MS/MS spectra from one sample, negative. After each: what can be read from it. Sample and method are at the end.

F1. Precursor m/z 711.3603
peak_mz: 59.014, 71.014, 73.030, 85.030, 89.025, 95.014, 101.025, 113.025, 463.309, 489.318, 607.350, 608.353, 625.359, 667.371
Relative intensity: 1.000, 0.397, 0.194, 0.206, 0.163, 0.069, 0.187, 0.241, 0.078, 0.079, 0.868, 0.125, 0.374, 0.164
Ion C36H55O14-, likely [M-H]- of C36H56O14; structure open. CE 27.5.
Peak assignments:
- 667.371 C35H55O12- (CO2 lost)
- 625.359 C33H53O11- (C3H2O3 lost)
- 607.350 C33H51O10-
- 463.309 C27H43O6-
- 113.025 C5H5O3-
- 101.025 C4H5O3-
- 95.014 C5H3O2-
- 89.025 C3H5O3-
- 85.030 C4H5O2-
- 73.030 C3H5O2-
- 71.014 C3H3O2-
- 59.014 C2H3O2-

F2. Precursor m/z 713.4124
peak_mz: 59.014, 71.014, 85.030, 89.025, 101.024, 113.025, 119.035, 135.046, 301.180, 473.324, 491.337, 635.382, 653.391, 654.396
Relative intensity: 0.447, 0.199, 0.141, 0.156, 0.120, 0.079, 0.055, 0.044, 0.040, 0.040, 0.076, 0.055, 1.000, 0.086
Ion formula C37H61O13-; adduct and structure open. CE 27.5.
Peak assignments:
- 653.391 C35H57O11- (C2H4O2 lost)
- 635.382 C35H55O10- (C2H6O3 lost)
- 491.337 C29H47O6-
- 301.180 C19H25O3-
- 135.046 C8H7O2-
- 119.035 C4H7O4-
- 113.025 C5H5O3-
- 101.024 C4H5O3-
- 89.025 C3H5O3-
- 85.030 C4H5O2-
- 71.014 C3H3O2-
- 59.014 C2H3O2-

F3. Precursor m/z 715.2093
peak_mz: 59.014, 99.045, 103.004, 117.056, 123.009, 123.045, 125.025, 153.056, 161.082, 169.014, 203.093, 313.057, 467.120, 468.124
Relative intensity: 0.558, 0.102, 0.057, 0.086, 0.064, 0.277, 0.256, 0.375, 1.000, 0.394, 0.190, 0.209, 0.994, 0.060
Ion formula C31H39O19-; adduct and structure open. CE 27.5.
Peak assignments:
- 467.120 C21H23O12-
- 313.057 C13H13O9-
- 203.093 C9H15O5-
- 169.014 C7H5O5-
- 161.082 C7H13O4-
- 153.056 C8H9O3-
- 125.025 C6H5O3-
- 123.045 C7H7O2-
- 117.056 C5H9O3-
- 103.004 C3H3O4-
- 99.045 C5H7O2-
- 59.014 C2H3O2-

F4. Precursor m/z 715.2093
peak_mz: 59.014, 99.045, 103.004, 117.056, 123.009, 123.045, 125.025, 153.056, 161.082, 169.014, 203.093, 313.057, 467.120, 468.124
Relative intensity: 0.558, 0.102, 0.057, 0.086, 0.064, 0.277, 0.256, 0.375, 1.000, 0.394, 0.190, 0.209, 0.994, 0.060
Ion formula C31H39O19-; adduct and structure open. CE 27.5.
Peak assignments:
- 467.120 C21H23O12-
- 313.057 C13H13O9-
- 203.093 C9H15O5-
- 169.014 C7H5O5-
- 161.082 C7H13O4-
- 153.056 C8H9O3-
- 125.025 C6H5O3-
- 123.045 C7H7O2-
- 117.056 C5H9O3-
- 103.004 C3H3O4-
- 99.045 C5H7O2-
- 59.014 C2H3O2-

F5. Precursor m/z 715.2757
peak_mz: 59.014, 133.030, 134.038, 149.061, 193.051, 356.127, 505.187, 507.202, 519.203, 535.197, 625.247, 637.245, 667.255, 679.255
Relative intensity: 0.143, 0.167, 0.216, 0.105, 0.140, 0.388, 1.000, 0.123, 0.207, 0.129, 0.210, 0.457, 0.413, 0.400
Ion C40H43O12-, likely [M-H]- of C40H44O12; structure open. CE 27.5.
Peak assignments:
- 679.255 C40H39O10- (2 H2O lost)
- 667.255 C39H39O10- (CH4O2 lost)
- 637.245 C38H37O9- (C2H6O3 lost)
- 625.247 C37H37O9- (C3H6O3 lost)
- 535.197 C30H31O9-
- 519.203 C30H31O8-
- 507.202 C29H31O8-
- 505.187 C29H29O8-
- 356.127 C20H20O6-•
- 193.051 C10H9O4-
- 149.061 C9H9O2-
- 134.038 C8H6O2-•
- 133.030 C8H5O2-
- 59.014 C2H3O2-
Structure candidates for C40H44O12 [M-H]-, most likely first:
- 10% COc1cc(CC2COC(c3cc(OC)c4c(c3)C(CO)C(c3cc(OC)c5c(c3)C(CO)C(c3ccc(O)c(OC)c3)O5)O4)C2CO)ccc1O
- 5% COc1cc(C2Oc3c(OC)cc(C4Oc5c(OC)cc(C6Oc7c(OC)cc(CCCO)cc7C6CO)cc5C4CO)cc3C2CO)ccc1O (in silico)
- 85% other

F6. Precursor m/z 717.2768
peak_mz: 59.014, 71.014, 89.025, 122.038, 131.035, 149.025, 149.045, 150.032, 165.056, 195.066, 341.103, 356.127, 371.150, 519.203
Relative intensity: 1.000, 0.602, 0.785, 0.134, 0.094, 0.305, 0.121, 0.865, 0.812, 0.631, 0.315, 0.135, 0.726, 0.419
Ion C36H45O15-, likely [M-H]- of C36H46O15; structure open. CE 27.5.
Peak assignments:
- 519.203 C30H31O8-
- 371.150 C21H23O6-
- 356.127 C20H20O6-•
- 341.103 C19H17O6-
- 195.066 C10H11O4-
- 165.056 C9H9O3-
- 150.032 C8H6O3-•
- 149.045 C5H9O5-
- 149.025 C8H5O3-
- 131.035 C5H7O4-
- 122.038 C7H6O2-•
- 89.025 C3H5O3-
- 71.014 C3H3O2-
- 59.014 C2H3O2-

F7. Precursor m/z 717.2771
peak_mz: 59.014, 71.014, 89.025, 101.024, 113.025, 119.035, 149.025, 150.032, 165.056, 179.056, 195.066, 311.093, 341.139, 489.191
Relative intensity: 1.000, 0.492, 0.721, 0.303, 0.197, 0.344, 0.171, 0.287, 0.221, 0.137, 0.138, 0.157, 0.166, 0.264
Ion C36H45O15-, likely [M-H]- of C36H46O15; structure open. CE 27.5.
Peak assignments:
- 489.191 C29H29O7-
- 341.139 C20H21O5-
- 311.093 C18H15O5-
- 195.066 C10H11O4-
- 179.056 C6H11O6-
- 165.056 C9H9O3-
- 150.032 C8H6O3-•
- 149.025 C8H5O3-
- 119.035 C4H7O4-
- 113.025 C5H5O3-
- 101.024 C4H5O3-
- 89.025 C3H5O3-
- 71.014 C3H3O2-
- 59.014 C2H3O2-

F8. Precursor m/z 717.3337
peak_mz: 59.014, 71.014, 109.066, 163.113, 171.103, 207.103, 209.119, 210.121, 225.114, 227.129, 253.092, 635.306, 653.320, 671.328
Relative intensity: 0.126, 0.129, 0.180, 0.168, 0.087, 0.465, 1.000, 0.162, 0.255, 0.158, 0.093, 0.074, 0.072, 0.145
Ion formula probably C34H53O16-. CE 27.5.
Peak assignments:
- 671.328 C33H51O14- (CH2O2 lost)
- 653.320 C33H49O13- (CH2O2 + H2O lost)
- 635.306 C33H47O12- (CH6O4 lost)
- 253.092 C9H17O8-
- 227.129 C12H19O4-
- 225.114 C12H17O4-
- 209.119 C12H17O3-
- 207.103 C12H15O3-
- 171.103 C9H15O3-
- 163.113 C11H15O-
- 109.066 C7H9O-
- 71.014 C3H3O2-
- 59.014 C2H3O2-

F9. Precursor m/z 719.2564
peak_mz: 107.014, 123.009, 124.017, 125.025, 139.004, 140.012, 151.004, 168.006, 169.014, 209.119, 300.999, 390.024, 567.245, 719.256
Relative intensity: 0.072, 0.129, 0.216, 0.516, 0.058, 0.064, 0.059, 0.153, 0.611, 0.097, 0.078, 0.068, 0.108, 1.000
Ion C35H43O16-, likely [M-H]- of C35H44O16; structure open. CE 27.5.
Peak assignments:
- 719.256 C35H43O16- (precursor)
- 567.245 C28H39O12-
- 390.024 C17H10O11-•
- 209.119 C12H17O3-
- 169.014 C7H5O5-
- 168.006 C7H4O5-•
- 140.012 C6H4O4-•
- 125.025 C6H5O3-
- 124.017 C6H4O3-•

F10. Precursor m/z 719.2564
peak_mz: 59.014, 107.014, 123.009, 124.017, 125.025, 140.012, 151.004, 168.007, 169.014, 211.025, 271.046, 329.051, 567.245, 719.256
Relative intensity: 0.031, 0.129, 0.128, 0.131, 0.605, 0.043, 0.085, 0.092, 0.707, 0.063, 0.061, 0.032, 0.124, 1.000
Ion C35H43O16-, likely [M-H]- of C35H44O16; structure open. CE 27.5.
Peak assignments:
- 719.256 C35H43O16- (precursor)
- 567.245 C28H39O12-
- 329.051 C13H13O10-
- 271.046 C11H11O8-
- 211.025 C9H7O6-
- 169.014 C7H5O5-
- 168.007 C7H4O5-•
- 125.025 C6H5O3-
- 124.017 C6H4O3-•
- 59.014 C2H3O2-

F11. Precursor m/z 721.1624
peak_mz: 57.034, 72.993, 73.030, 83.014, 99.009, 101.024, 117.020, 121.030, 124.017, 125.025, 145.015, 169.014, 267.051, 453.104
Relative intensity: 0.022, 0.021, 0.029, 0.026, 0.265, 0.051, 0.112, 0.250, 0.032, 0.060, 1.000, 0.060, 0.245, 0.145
Formula only (level 4): C32H34O19, [M-H]-. CE 27.5.
Peak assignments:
- 453.104 C20H21O12-
- 267.051 C12H11O7-
- 169.014 C7H5O5-
- 145.015 C5H5O5-
- 125.025 C6H5O3-
- 121.030 C7H5O2-
- 117.020 C4H5O4-
- 101.024 C4H5O3-
- 99.009 C4H3O3-

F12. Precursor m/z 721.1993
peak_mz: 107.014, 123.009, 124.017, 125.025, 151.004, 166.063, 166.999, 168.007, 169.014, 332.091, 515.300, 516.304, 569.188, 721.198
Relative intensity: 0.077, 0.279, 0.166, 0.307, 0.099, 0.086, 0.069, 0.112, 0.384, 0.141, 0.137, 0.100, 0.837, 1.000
Ion C33H37O18-, likely [M-H]- of C33H38O18; structure open. CE 27.5.
Peak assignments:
- 721.198 C33H37O18- (precursor)
- 569.188 C26H33O14-
- 332.091 C17H16O7-•
- 169.014 C7H5O5-
- 168.007 C7H4O5-•
- 166.063 C9H10O3-•
- 125.025 C6H5O3-
- 124.017 C6H4O3-•

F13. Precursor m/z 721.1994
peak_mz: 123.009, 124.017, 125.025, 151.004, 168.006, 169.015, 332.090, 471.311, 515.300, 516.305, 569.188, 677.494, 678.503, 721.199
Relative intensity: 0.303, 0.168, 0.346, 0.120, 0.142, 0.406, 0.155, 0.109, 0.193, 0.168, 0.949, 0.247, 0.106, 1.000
Ion C33H37O18-, likely [M-H]- of C33H38O18; structure open. CE 27.5.
Peak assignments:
- 721.199 C33H37O18- (precursor)
- 569.188 C26H33O14-
- 332.090 C17H16O7-•
- 169.015 C7H5O5-
- 168.006 C7H4O5-•
- 125.025 C6H5O3-
- 124.017 C6H4O3-•

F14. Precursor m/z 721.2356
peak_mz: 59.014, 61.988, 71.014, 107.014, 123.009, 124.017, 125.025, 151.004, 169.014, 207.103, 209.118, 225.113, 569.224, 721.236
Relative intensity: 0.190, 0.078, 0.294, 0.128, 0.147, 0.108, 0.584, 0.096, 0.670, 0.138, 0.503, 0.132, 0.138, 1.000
Ion formula C34H41O17-; adduct and structure open. CE 27.5.
Peak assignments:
- 721.236 C34H41O17- (precursor)
- 569.224 C27H37O13-
- 225.113 C12H17O4-
- 209.118 C12H17O3-
- 207.103 C12H15O3-
- 169.014 C7H5O5-
- 125.025 C6H5O3-
- 124.017 C6H4O3-•
- 71.014 C3H3O2-
- 59.014 C2H3O2-

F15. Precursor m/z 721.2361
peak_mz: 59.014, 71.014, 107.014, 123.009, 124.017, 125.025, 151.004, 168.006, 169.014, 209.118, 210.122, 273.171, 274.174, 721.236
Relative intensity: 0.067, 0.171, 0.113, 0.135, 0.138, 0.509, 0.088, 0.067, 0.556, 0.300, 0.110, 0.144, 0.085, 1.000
Ion C34H41O17-, likely [M-H]- of C34H42O17; structure open. CE 27.5.
Peak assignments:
- 721.236 C34H41O17- (precursor)
- 273.171 C14H25O5-
- 209.118 C12H17O3-
- 169.014 C7H5O5-
- 168.006 C7H4O5-•
- 125.025 C6H5O3-
- 124.017 C6H4O3-•
- 71.014 C3H3O2-
- 59.014 C2H3O2-

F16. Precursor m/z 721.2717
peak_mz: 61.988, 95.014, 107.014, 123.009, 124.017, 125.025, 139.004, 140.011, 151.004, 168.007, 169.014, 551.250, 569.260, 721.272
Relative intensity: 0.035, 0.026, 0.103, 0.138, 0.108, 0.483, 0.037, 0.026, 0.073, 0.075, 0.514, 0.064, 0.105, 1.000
Ion C35H45O16-, likely [M-H]- of C35H46O16; structure open. CE 27.5.
Peak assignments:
- 721.272 C35H45O16- (precursor)
- 569.260 C28H41O12-
- 551.250 C28H39O11-
- 169.014 C7H5O5-
- 168.007 C7H4O5-•
- 125.025 C6H5O3-
- 124.017 C6H4O3-•
- 95.014 C5H3O2-

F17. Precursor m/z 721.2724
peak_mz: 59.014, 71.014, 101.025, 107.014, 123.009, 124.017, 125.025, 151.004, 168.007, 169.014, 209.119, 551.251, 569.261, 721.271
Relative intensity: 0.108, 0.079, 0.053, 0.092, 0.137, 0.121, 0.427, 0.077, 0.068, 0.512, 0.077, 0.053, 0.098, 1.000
Ion C35H45O16-, likely [M-H]- of C35H46O16; structure open. CE 27.5.
Peak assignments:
- 721.271 C35H45O16- (precursor)
- 569.261 C28H41O12-
- 551.251 C28H39O11-
- 209.119 C12H17O3-
- 169.014 C7H5O5-
- 168.007 C7H4O5-•
- 125.025 C6H5O3-
- 124.017 C6H4O3-•
- 101.025 C4H5O3-
- 71.014 C3H3O2-
- 59.014 C2H3O2-

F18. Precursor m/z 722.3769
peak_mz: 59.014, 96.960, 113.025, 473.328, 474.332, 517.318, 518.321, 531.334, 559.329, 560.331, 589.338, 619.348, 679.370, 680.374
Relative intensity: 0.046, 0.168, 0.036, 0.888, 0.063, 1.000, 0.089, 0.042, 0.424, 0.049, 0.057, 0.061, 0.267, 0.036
No confident match or formula. CE 27.5.

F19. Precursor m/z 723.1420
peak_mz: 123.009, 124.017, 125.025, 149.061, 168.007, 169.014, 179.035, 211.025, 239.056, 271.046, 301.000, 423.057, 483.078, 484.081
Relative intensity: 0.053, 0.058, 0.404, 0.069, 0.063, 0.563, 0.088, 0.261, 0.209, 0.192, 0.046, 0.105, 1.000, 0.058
Ion formula C31H31O20-; adduct and structure open. CE 27.5.
Peak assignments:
- 483.078 C20H19O14-
- 423.057 C18H15O12-
- 271.046 C11H11O8-
- 239.056 C11H11O6-
- 211.025 C9H7O6-
- 179.035 C9H7O4-
- 169.014 C7H5O5-
- 149.061 C9H9O2-
- 125.025 C6H5O3-

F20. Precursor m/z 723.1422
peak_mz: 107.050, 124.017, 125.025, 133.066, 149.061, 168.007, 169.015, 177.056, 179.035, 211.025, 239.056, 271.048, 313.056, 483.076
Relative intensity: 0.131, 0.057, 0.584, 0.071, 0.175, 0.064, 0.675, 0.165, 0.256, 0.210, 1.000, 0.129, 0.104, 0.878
Ion formula C31H31O20-; adduct and structure open. CE 27.5.
Peak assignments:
- 313.056 C13H13O9-
- 239.056 C11H11O6-
- 211.025 C9H7O6-
- 179.035 C9H7O4-
- 177.056 C10H9O3-
- 169.015 C7H5O5-
- 149.061 C9H9O2-
- 133.066 C9H9O-
- 125.025 C6H5O3-
- 107.050 C7H7O-

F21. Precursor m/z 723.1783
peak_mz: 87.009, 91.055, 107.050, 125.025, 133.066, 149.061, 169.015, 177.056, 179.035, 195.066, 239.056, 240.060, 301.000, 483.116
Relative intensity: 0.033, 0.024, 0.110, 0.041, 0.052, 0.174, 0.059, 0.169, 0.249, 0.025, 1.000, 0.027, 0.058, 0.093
Ion formula probably C32H35O19-. CE 27.5.
Peak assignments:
- 483.116 C21H23O13-
- 239.056 C11H11O6-
- 179.035 C9H7O4-
- 177.056 C10H9O3-
- 169.015 C7H5O5-
- 149.061 C9H9O2-
- 133.066 C9H9O-
- 125.025 C6H5O3-
- 107.050 C7H7O-

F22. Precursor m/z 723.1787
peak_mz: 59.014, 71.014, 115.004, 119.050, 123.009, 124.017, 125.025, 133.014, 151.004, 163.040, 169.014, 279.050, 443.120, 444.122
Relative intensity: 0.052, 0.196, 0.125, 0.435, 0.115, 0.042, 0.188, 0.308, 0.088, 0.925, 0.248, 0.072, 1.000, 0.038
Ion formula probably C32H35O19-. CE 27.5.
Peak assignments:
- 443.120 C19H23O12-
- 169.014 C7H5O5-
- 163.040 C9H7O3-
- 133.014 C4H5O5-
- 125.025 C6H5O3-
- 119.050 C8H7O-
- 115.004 C4H3O4-
- 71.014 C3H3O2-
- 59.014 C2H3O2-

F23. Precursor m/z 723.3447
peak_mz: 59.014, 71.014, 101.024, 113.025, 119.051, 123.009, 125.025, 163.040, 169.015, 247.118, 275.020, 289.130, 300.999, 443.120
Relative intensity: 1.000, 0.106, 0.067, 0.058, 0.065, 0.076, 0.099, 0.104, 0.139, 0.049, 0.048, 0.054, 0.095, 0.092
Ion formula probably C33H55O17-. CE 27.5.
Peak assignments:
- 289.130 C13H21O7-
- 275.020 C13H7O7-
- 247.118 C11H19O6-
- 169.015 C7H5O5-
- 163.040 C9H7O3-
- 125.025 C6H5O3-
- 119.051 C8H7O-
- 113.025 C5H5O3-
- 101.024 C4H5O3-
- 71.014 C3H3O2-
- 59.014 C2H3O2-

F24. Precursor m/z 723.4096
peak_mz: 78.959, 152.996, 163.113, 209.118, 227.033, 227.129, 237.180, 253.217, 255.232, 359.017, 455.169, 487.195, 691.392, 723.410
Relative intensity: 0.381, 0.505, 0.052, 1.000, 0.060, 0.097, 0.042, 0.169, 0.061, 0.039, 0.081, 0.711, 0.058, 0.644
Ion C35H64O13P-, likely [M-H]- of C35H65O13P; structure open. Class: Glycerophospholipids. CE 27.5.
Peak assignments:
- 723.410 C35H64O13P- (precursor)
- 487.195 C19H36O12P-
- 455.169 C18H32O11P-
- 255.232 C16H31O2-
- 253.217 C16H29O2-
- 227.129 C12H19O4-
- 227.033 C6H12O7P-
- 209.118 C12H17O3-
- 163.113 C11H15O-
- 152.996 C3H6O5P-
- 78.959 O3P-

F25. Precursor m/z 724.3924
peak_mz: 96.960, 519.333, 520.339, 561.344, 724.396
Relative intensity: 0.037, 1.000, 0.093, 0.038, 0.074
Not annotated. CE 27.5.

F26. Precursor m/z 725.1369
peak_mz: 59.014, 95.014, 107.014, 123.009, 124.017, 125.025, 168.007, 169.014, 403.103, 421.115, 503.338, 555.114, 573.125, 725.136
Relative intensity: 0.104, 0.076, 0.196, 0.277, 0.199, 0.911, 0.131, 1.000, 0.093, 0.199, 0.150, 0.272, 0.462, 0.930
Ion formula C34H29O18-; adduct and structure open. CE 27.5.
Peak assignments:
- 725.136 C34H29O18- (precursor)
- 573.125 C27H25O14-
- 555.114 C27H23O13-
- 421.115 C20H21O10-
- 403.103 C20H19O9-
- 169.014 C7H5O5-
- 168.007 C7H4O5-•
- 125.025 C6H5O3-
- 124.017 C6H4O3-•
- 95.014 C5H3O2-
- 59.014 C2H3O2-

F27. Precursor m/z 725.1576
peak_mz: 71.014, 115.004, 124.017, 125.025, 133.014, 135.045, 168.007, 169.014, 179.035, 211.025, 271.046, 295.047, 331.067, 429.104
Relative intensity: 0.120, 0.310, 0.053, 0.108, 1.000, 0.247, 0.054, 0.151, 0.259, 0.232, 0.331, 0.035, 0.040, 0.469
Ion formula probably C31H33O20-. CE 27.5.
Peak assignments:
- 429.104 C18H21O12-
- 331.067 C13H15O10-
- 271.046 C11H11O8-
- 211.025 C9H7O6-
- 179.035 C9H7O4-
- 169.014 C7H5O5-
- 135.045 C8H7O2-
- 133.014 C4H5O5-
- 125.025 C6H5O3-
- 115.004 C4H3O4-
- 71.014 C3H3O2-

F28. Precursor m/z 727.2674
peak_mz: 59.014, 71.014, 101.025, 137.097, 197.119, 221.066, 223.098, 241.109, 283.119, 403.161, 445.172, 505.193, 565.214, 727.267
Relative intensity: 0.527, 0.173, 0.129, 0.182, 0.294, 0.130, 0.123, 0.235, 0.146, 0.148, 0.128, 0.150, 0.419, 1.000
Ion formula probably C30H47O20-. CE 27.5.
Peak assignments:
- 727.267 C30H47O20- (precursor)
- 565.214 C24H37O15-
- 505.193 C22H33O13-
- 445.172 C20H29O11-
- 403.161 C18H27O10-
- 283.119 C14H19O6-
- 241.109 C12H17O5-
- 223.098 C12H15O4-
- 221.066 C8H13O7-
- 197.119 C11H17O3-
- 137.097 C9H13O-
- 101.025 C4H5O3-
- 71.014 C3H3O2-
- 59.014 C2H3O2-

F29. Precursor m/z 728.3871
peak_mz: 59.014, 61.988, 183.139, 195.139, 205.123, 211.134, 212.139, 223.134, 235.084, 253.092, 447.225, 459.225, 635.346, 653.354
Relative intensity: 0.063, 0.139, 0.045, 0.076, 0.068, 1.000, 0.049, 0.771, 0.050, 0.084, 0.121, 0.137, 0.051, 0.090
Unknown. CE 27.5.

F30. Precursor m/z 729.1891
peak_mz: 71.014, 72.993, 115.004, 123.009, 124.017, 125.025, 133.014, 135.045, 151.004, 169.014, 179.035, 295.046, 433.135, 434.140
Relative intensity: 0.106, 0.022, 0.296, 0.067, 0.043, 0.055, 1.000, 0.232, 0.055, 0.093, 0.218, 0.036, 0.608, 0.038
Ion formula probably C31H37O20-. CE 27.5.
Peak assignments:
- 433.135 C18H25O12-
- 179.035 C9H7O4-
- 169.014 C7H5O5-
- 135.045 C8H7O2-
- 133.014 C4H5O5-
- 125.025 C6H5O3-
- 115.004 C4H3O4-
- 71.014 C3H3O2-

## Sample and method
Organism listed for the study: Stachyurus yunnanensis
Mass spectrometer: Q Exactive
Data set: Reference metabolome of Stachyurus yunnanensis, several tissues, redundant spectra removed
